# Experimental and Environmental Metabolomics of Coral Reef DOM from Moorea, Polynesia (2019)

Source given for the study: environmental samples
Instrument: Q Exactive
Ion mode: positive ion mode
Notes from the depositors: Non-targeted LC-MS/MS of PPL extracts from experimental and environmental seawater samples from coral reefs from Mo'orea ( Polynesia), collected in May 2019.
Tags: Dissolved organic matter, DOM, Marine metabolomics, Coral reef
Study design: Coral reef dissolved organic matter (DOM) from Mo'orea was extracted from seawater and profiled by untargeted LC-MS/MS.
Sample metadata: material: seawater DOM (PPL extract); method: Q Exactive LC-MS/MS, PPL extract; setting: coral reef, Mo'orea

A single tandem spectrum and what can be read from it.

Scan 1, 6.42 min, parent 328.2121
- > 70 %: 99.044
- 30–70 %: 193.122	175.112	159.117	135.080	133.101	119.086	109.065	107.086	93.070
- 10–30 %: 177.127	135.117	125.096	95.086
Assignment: Ion formula C17H30NO5+; adduct and structure open.
Peak assignments: 93.070 C7H9+; 95.086 C7H11+; 99.044 C5H7O2+; 107.086 C8H11+; 109.065 C7H9O+; 119.086 C9H11+; 125.096 C8H13O+; 135.117 C10H15+ (C7H15NO5 lost); 159.117 C12H15+ (C5H15NO5 lost); 175.112 C12H15O+ (C5H15NO4 lost); 177.127 C12H17O+ (C5H13NO4 lost); 193.122 C12H17O2+ (C5H13NO3 lost)
